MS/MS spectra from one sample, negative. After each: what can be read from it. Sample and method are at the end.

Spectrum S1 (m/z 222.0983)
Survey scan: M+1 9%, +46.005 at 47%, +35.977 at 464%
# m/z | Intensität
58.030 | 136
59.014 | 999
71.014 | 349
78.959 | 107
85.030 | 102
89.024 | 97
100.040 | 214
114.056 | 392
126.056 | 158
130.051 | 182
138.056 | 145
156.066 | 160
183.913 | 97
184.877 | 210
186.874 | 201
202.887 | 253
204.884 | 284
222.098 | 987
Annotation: The ion is C8H16NO6-. Likely class: Organooxygen compounds. (p = 1.00). Eluted at 435 s. CE 57.
Fragment ions: 58.030 = C2H4NO- | 59.014 = C2H3O2- | 71.014 = C3H3O2- | 85.030 = C4H5O2- | 89.024 = C3H5O3- | 100.040 = C4H6NO2- | 114.056 = C5H8NO2- | 126.056 = C6H8NO2- (loss of C2H8O4) | 130.051 = C5H8NO3- (loss of C3H8O3) | 138.056 = C7H8NO2- (loss of CH8O4) | 156.066 = C7H10NO3- (loss of CH6O3) | 222.098 = C8H16NO6- (precursor)

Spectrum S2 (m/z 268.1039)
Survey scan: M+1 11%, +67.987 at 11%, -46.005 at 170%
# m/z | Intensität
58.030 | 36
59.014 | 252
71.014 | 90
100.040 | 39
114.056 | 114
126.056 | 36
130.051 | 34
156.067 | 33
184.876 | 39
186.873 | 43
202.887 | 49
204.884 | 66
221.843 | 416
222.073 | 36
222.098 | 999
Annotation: The ion is C9H18NO8-. (p = 1.00). Eluted at 436 s. CE 57.
Fragment ions: 59.014 = C2H3O2- | 71.014 = C3H3O2- | 114.056 = C5H8NO2- | 222.098 = C8H16NO6- (loss of CH2O2)

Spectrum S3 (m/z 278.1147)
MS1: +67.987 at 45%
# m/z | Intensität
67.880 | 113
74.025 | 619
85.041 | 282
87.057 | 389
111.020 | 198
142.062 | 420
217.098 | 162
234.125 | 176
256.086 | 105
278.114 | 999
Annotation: The ion is C13H16N3O4-. (p = 1.00). Eluted at 469 s. CE 57.
Fragment ions: 74.025 = C2H4NO2- | 85.041 = C3H5N2O- | 87.057 = C3H7N2O- | 111.020 = C4H3N2O2- | 142.062 = C5H8N3O2- | 217.098 = C12H13N2O2- (loss of CH3NO2) | 234.125 = C12H16N3O2- (loss of CO2) | 278.114 = C13H16N3O4- (precursor)

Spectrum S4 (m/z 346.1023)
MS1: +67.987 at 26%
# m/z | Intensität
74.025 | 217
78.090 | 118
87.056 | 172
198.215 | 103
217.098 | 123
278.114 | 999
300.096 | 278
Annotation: The ion is C14H17N3NaO6-. This ion alone may not settle the call. (p = 0.92). Eluted at 470 s. CE 57.
Fragment ions: 74.025 = C2H4NO2- | 87.056 = C3H7N2O- | 217.098 = C12H13N2O2- | 278.114 = C13H16N3O4- (loss of CHNaO2) | 300.096 = C13H15N3NaO4- (loss of CH2O2)

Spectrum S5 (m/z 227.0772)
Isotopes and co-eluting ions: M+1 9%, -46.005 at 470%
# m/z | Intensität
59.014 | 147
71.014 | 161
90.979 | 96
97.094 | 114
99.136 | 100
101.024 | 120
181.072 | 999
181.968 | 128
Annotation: The ion is C7H15O8-. Likely class: Organooxygen compounds. (p = 1.00). Eluted at 474 s. CE 57.
Fragment ions: 59.014 = C2H3O2- | 71.014 = C3H3O2- | 101.024 = C4H5O3- | 181.072 = C6H13O6- (loss of CH2O2)

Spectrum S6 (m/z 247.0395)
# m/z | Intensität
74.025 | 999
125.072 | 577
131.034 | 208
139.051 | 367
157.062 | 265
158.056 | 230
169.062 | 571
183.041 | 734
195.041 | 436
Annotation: Ion C8H11N2O5S-, likely [M-H]- of C8H12N2O5S; structure open. Likely class: Carboxylic acids and derivatives. (p = 0.96). Eluted at 477 s. CE 57.
Ranked candidates for C8H12N2O5S [M-H]-: O=C(O)CNC(=O)C1CSCC(C(=O)O)N1 (in silico) (11%) | O=C(O)CN(CC(=O)O)C(=O)C1CSCN1 (8%) | something else (81%)
Fragment ions: 74.025 = C2H4NO2- | 125.072 = C6H9N2O- | 131.034 = C5H7O4- | 139.051 = C6H7N2O2- | 157.062 = C6H9N2O3- (loss of C2H2O2S) | 169.062 = C7H9N2O3- (loss of CH2O2S) | 183.041 = C7H7N2O4- (loss of CH4OS) | 195.041 = C8H7N2O4- (loss of H4OS)

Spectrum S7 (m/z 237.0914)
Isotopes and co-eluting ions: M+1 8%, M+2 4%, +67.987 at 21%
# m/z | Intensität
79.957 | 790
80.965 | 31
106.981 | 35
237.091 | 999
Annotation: Best structure, with high confidence: 4-(2-Hydroxyethyl)-1-piperazineethanesulfonic acid, O=S(=O)(O)CCN1CCN(CCO)CC1 (C8H18N2O4S, [M-H]-). Likely class: Diazinanes. (p = 0.94). Eluted at 480 s. CE 57.
Ranked candidates for C8H18N2O4S [M-H]-: 4-(2-Hydroxyethyl)-1-piperazineethanesulfonic acid, O=S(=O)(O)CCN1CCN(CCO)CC1 (94%) | something else (6%)
Fragment ions: 106.981 = C2H3O3S- | 237.091 = C8H17N2O4S- (precursor)

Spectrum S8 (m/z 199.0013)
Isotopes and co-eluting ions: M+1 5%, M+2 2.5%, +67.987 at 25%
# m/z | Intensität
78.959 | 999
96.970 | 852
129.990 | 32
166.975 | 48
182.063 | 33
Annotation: Ion C4H8O7P-, likely [M-H]- of C4H9O7P; structure open. (p = 0.99). Eluted at 481 s. CE 57.
Ranked candidates for C4H9O7P [M-H]-: Erythrose 4-phosphate, O=CC(O)C(O)COP(=O)(O)O (49%) | phosphono 2,3-dihydroxybutanoate, CC(O)C(O)C(=O)OP(=O)(O)O (6%) | something else (45%)
Fragment ions: 78.959 = O3P- | 96.970 = H2O4P- | 166.975 = C3H4O6P- (loss of CH4O)

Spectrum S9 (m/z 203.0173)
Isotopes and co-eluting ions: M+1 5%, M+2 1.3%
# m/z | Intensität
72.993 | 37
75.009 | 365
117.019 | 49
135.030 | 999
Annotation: The ion is C5H8NaO7-. This ion alone may not settle the call. (p = 0.94). Eluted at 483 s. CE 57.
Fragment ions: 75.009 = C2H3O3- | 117.019 = C4H5O4- (loss of CH3NaO3) | 135.030 = C4H7O5- (loss of CHNaO2)

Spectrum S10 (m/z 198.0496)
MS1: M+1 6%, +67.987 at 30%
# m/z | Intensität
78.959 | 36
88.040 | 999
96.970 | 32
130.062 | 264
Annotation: Ion C5H9N3NaO4-, likely [M-H+HCOONa]- of C4H9N3O2; structure open. This ion alone may not settle the call. (p = 0.90). Eluted at 484 s. CE 57.
Fragment ions: 88.040 = C3H6NO2- | 130.062 = C4H8N3O2- (loss of CHNaO2)

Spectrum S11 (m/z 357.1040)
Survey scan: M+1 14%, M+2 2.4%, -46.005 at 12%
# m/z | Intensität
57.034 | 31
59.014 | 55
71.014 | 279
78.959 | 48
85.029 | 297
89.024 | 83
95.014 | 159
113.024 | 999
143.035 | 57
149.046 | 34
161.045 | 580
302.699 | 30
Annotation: The ion is C12H21O12-. (p = 0.99). Eluted at 484 s. CE 57.
Fragment ions: 59.014 = C2H3O2- | 71.014 = C3H3O2- | 85.029 = C4H5O2- | 89.024 = C3H5O3- | 95.014 = C5H3O2- | 113.024 = C5H5O3- | 143.035 = C6H7O4- | 161.045 = C6H9O5-

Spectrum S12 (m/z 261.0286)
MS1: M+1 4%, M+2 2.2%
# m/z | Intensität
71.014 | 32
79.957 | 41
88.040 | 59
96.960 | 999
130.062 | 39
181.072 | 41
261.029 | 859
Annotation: Ion C6H13O9S-, likely [M-H]- of C6H14O9S; structure open. Likely class: Organic sulfuric acids and derivatives. (p = 0.99). Eluted at 484 s. CE 57.
Ranked candidates for C6H14O9S [M-H]-: O=S(=O)(O)OCC(O)C(O)C(O)C(O)CO (in silico) (11%) | something else (89%)
Fragment ions: 96.960 = HO4S- | 181.072 = C6H13O6- (loss of SO3) | 261.029 = C6H13O9S- (precursor)

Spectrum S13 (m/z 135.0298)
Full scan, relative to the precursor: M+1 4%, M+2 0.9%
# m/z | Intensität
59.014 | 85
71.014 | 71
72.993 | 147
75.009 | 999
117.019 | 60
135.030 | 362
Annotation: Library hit: Threonic acid; C4H8O5; [M-H]-; C(O)C(O)C(O)C(=O)O. Belongs to Organic oxygen compounds > Organooxygen compounds. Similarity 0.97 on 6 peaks. May be an in-source fragment of S9. Eluted at 485 s. CE 57.
Fragment ions: 59.014 = C2H3O2- acetate or sugar cross-ring ion | 71.014 = C3H3O2- (loss of CH2O2 + H2O) | 72.993 = C2HO3- (loss of C2H6O2) | 75.009 = C2H3O3- (loss of C2H4O2) | 117.019 = C4H5O4- (loss of H2O) | 135.030 = C4H7O5- (precursor)

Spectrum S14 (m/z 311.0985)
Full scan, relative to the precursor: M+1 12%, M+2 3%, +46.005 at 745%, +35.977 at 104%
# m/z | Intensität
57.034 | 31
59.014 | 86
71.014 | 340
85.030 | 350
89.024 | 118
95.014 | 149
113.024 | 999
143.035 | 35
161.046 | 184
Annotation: Ion C11H19O10-, likely [M-H]- of C11H20O10; structure open. Likely class: Organooxygen compounds. (p = 0.93). Eluted at 486 s. CE 57.
Ranked candidates for C11H20O10 [M-H]-: Arabino-galactose, OCC1OC(O)C(O)C(OC2OCC(O)C(O)C2O)C1O (14%) | beta-Gal-(1->3)-Ara, OCC1OC(OC2C(O)COC(O)C2O)C(O)C(O)C1O (4%) | OCC(O)C1OC(OC2C(O)OCC(O)C2O)C(O)C1O (3%) | something else (79%)
Fragment ions: 59.014 = C2H3O2- | 71.014 = C3H3O2- | 85.030 = C4H5O2- | 89.024 = C3H5O3- | 95.014 = C5H3O2- | 113.024 = C5H5O3- | 161.046 = C6H9O5-

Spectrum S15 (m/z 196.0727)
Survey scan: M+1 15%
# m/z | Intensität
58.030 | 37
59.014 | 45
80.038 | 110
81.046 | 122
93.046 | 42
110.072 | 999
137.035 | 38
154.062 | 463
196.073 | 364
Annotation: N-Acetylhistidine, C8H11N3O3, [M-H]-, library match (level 2). SMILES CC(=O)NC(Cc1c[nH]cn1)C(=O)O. Class: Organic acids and derivatives > Carboxylic acids and derivatives. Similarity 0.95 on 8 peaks. Eluted at 486 s. CE 57.
Fragment ions: 58.030 = C2H4NO- | 59.014 = C2H3O2- acetate or sugar cross-ring ion | 80.038 = C4H4N2-• | 81.046 = C4H5N2- | 93.046 = C5H5N2- | 110.072 = C5H8N3- (loss of C3H2O3) | 137.035 = C6H5N2O2- (loss of C2H5NO) | 154.062 = C6H8N3O2- (loss of C2H2O) | 196.073 = C8H10N3O3- (precursor)

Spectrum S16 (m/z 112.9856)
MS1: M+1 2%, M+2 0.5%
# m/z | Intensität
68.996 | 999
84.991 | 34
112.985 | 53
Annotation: Ion C2F3O2-, likely [M-H]- of C2HF3O2; structure open. Likely class: Carboxylic acids and derivatives. (p = 0.98). Eluted at 488 s. CE 57.
Ranked candidates for C2HF3O2 [M-H]-: Trifluoroacetic acid, O=C(O)C(F)(F)F (47%) | 2,2-difluoro-2-hydroxyacetyl fluoride, O=C(F)C(O)(F)F (13%) | fluoro 2,2-difluoroacetate, O=C(OF)C(F)F (3%) | something else (37%)
Fragment ions: 68.996 = CF3- (loss of CO2) | 112.985 = C2F3O2- (precursor)

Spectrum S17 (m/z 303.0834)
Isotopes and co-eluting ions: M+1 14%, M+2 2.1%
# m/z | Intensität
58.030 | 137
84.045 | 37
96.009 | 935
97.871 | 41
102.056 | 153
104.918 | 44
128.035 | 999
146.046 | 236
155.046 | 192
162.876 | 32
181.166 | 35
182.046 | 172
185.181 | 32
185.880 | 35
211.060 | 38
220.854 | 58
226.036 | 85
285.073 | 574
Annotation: [M-H]- of spaglumic acid (C11H16N2O8); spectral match. CC(=O)NC(CC(=O)O)C(=O)NC(CCC(=O)O)C(=O)O. Compound class: Organic acids and derivatives > Carboxylic acids and derivatives. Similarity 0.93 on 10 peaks. Eluted at 489 s. CE 57.
Fragment ions: 58.030 = C2H4NO- | 84.045 = C4H6NO- | 96.009 = C4H2NO2- | 102.056 = C4H8NO2- | 128.035 = C5H6NO3- | 146.046 = C5H8NO4- | 155.046 = C6H7N2O3- | 182.046 = C8H8NO4- | 226.036 = C9H8NO6- (loss of C2H7NO2) | 285.073 = C11H13N2O7- (loss of H2O)

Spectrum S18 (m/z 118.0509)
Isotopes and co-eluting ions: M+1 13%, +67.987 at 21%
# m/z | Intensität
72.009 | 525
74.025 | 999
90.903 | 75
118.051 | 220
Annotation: Ion C4H8NO3-, likely [M-H]- of C4H9NO3; structure open. Likely class: Carboxylic acids and derivatives. (p = 0.98). Eluted at 493 s. CE 57.
Ranked candidates for C4H9NO3 [M-H]-: threonine, CC(O)C(N)C(=O)O (38%) | 2,3-dihydroxybutanamide, CC(O)C(O)C(N)=O (28%) | O-methylserine, COCC(N)C(=O)O (14%) | something else (20%)
Fragment ions: 72.009 = C2H2NO2- (loss of C2H6O) | 74.025 = C2H4NO2- (loss of C2H4O) | 118.051 = C4H8NO3- (precursor)

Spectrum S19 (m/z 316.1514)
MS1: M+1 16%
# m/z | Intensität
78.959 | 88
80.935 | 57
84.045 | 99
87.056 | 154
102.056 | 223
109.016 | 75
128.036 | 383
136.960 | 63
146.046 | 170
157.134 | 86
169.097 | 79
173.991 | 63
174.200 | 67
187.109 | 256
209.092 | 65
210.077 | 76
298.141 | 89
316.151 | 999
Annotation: Ion C13H22N3O6-, likely [M-H]- of C13H23N3O6; structure open. Likely class: Polypeptides. (p = 0.94). Eluted at 494 s. CE 57.
Ranked candidates for C13H23N3O6 [M-H]-: Ala-Val-Glu, CC(N)C(=O)NC(C(=O)NC(CCC(=O)O)C(=O)O)C(C)C (46%) | something else (54%)
Fragment ions: 84.045 = C4H6NO- | 87.056 = C3H7N2O- | 102.056 = C4H8NO2- | 109.016 = C5H3NO2-• | 128.036 = C5H6NO3- | 146.046 = C5H8NO4- | 157.134 = C8H17N2O- | 173.991 = C4H2N2O6-• | 187.109 = C8H15N2O3- | 210.077 = C10H12NO4- | 298.141 = C13H20N3O5- (loss of H2O) | 316.151 = C13H22N3O6- (precursor)

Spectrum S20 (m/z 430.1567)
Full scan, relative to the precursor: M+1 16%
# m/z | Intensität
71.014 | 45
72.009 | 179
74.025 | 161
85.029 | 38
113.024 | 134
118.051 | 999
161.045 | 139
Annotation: Ion formula probably C15H28NO13-. (p = 0.50). Eluted at 495 s. CE 57.
Fragment ions: 71.014 = C3H3O2- | 72.009 = C2H2NO2- | 74.025 = C2H4NO2- | 113.024 = C5H5O3- | 118.051 = C4H8NO3- | 161.045 = C6H9O5-

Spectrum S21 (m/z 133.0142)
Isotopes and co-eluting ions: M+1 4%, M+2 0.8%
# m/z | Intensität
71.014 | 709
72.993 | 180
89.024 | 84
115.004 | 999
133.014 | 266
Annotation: The ion is C4H5O5-. Likely class: Hydroxy acids and derivatives. (p = 1.00). Eluted at 496 s. CE 57.
Fragment ions: 71.014 = C3H3O2- (loss of CH2O3) | 72.993 = C2HO3- (loss of C2H4O2) | 89.024 = C3H5O3- (loss of CO2) | 115.004 = C4H3O4- (loss of H2O) | 133.014 = C4H5O5- (precursor)

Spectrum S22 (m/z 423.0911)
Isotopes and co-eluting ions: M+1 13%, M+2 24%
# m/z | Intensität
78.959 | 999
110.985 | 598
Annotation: Ion formula probably C12H24O14P-. (p = 0.80). Eluted at 496 s. CE 57.
Fragment ions: 78.959 = O3P- | 110.985 = CH4O4P-

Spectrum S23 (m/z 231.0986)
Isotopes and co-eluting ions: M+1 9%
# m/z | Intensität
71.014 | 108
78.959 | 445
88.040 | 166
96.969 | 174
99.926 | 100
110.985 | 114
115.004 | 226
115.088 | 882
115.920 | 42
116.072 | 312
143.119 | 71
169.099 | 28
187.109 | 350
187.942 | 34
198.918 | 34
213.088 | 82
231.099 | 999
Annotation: The ion is C9H15N2O5-. Likely class: Carboxylic acids and derivatives. (p = 1.00). Eluted at 498 s. CE 57.
Fragment ions: 71.014 = C3H3O2- | 88.040 = C3H6NO2- | 115.004 = C4H3O4- | 115.088 = C5H11N2O- | 116.072 = C5H10NO2- | 143.119 = C7H15N2O- (loss of C2O4) | 187.109 = C8H15N2O3- (loss of CO2) | 213.088 = C9H13N2O4- (loss of H2O) | 231.099 = C9H15N2O5- (precursor)

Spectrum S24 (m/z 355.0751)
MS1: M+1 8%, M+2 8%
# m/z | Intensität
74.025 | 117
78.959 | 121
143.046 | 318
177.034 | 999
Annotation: The ion is C10H19N4O6S2-. Likely class: Carboxylic acids and derivatives. This ion alone may not settle the call. (p = 0.97). Eluted at 500 s. CE 57.
Fragment ions: 74.025 = C2H4NO2- | 143.046 = C5H7N2O3- | 177.034 = C5H9N2O3S-

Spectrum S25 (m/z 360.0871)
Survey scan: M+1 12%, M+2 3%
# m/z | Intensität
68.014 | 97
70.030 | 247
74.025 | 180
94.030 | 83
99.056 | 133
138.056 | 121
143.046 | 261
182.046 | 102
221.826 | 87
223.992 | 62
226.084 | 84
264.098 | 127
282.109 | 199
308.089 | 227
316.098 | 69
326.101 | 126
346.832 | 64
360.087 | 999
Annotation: Ion formula probably C13H18N3O7S-. (p = 0.62). Eluted at 500 s. CE 57.
Ranked candidates for C13H19N3O7S [M-H]-: C=C(C=O)NC(CCC(=O)NC(CS)C(=O)NCC(=O)O)C(=O)O (18%) | O=C(O)CNC(=O)C1CSCCC(=O)NC(C(=O)O)CCC(=O)N1 (14%) | something else (68%)
Fragment ions: 68.014 = C3H2NO- | 70.030 = C3H4NO- | 74.025 = C2H4NO2- | 94.030 = C5H4NO- | 99.056 = C4H7N2O- | 138.056 = C7H8NO2- | 143.046 = C5H7N2O3- | 182.046 = C8H8NO4- | 226.084 = C9H12N3O4- | 282.109 = C12H16N3O5- (loss of CH2O2S) | 308.089 = C13H14N3O6- (loss of H4OS) | 316.098 = C12H18N3O5S- (loss of CO2) | 360.087 = C13H18N3O7S- (precursor)

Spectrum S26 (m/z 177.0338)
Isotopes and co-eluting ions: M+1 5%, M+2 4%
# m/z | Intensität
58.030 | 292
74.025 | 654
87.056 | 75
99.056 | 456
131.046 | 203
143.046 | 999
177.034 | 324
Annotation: Neutral formula C5H10N2O3S ([M-H]-); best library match Cys-gly, SMILES C(N)(CS)C(=O)NCC(=O)O. (Carboxylic acids and derivatives). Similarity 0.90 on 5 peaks. Eluted at 500 s. CE 57.
Fragment ions: 58.030 = C2H4NO- | 74.025 = C2H4NO2- glycinate | 99.056 = C4H7N2O- (loss of CH2O2S) | 131.046 = C4H7N2O3- (loss of CH2S) | 143.046 = C5H7N2O3- (loss of H2S) | 177.034 = C5H9N2O3S- (precursor)

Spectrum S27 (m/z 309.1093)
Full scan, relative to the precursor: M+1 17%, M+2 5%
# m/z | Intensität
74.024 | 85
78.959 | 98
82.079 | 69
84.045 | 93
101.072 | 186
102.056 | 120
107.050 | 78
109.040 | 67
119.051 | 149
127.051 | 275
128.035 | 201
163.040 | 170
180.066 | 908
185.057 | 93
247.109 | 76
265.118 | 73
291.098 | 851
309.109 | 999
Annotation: The ion is C14H17N2O6-. Likely class: Carboxylic acids and derivatives. (p = 1.00). Eluted at 503 s. CE 57.
Fragment ions: 74.024 = C2H4NO2- | 84.045 = C4H6NO- | 101.072 = C4H9N2O- | 102.056 = C4H8NO2- | 107.050 = C7H7O- | 109.040 = C5H5N2O- | 119.051 = C8H7O- | 127.051 = C5H7N2O2- | 128.035 = C5H6NO3- | 163.040 = C9H7O3- | 180.066 = C9H10NO3- | 185.057 = C7H9N2O4- | 247.109 = C13H15N2O3- (loss of CH2O3) | 291.098 = C14H15N2O5- (loss of H2O) | 309.109 = C14H17N2O6- (precursor)

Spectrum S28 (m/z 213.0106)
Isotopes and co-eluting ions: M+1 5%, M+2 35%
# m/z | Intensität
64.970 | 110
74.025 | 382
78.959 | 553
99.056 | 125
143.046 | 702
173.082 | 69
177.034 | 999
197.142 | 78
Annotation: [M+Cl]- of C5H10N2O3S: Cys-gly, NC(CS)C(=O)NCC(=O)O, or an isomer much like it. Likely class: Carboxylic acids and derivatives. (p = 0.93). Eluted at 503 s. CE 57.
Ranked candidates for C5H10N2O3S [M+Cl]-: Cys-gly, NC(CS)C(=O)NCC(=O)O (93%) | something else (7%)
Fragment ions: 64.970 = HO2S- | 74.025 = C2H4NO2- | 78.959 = CClO2- | 99.056 = C4H7N2O- | 143.046 = C5H7N2O3- (loss of H3ClS) | 177.034 = C5H9N2O3S- (loss of HCl)

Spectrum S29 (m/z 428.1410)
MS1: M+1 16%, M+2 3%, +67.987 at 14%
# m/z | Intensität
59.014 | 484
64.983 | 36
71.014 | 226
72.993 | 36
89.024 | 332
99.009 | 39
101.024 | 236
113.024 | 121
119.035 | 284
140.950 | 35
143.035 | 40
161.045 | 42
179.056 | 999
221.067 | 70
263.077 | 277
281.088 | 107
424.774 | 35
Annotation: Gal.beta.1-4GlcNAc, C14H25NO11, [M+HCOO]-, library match (level 2). SMILES CC(=O)NC1C(O)OC(CO)C(OC2OC(CO)C(O)C(O)C2O)C1O No standard was run, so an isomer is possible. Belongs to Organooxygen compounds. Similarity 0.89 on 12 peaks. Eluted at 504 s. CE 57.
Fragment ions: 59.014 = C2H3O2- | 71.014 = C3H3O2- | 89.024 = C3H5O3- | 101.024 = C4H5O3- | 113.024 = C5H5O3- | 119.035 = C4H7O4- | 143.035 = C6H7O4- | 161.045 = C6H9O5- | 179.056 = C6H11O6- | 221.067 = C8H13O7- | 263.077 = C10H15O8- | 281.088 = C10H17O9-

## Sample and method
Sample origin: Homo sapiens
MS platform: Thermo Q Exactive HF hybrid Orbitrap
Time: 4 days
Treatment: mock infection (DMEM only)
Strain: A549
Material: A549 cells
This injection: genotype: Human
Dataset: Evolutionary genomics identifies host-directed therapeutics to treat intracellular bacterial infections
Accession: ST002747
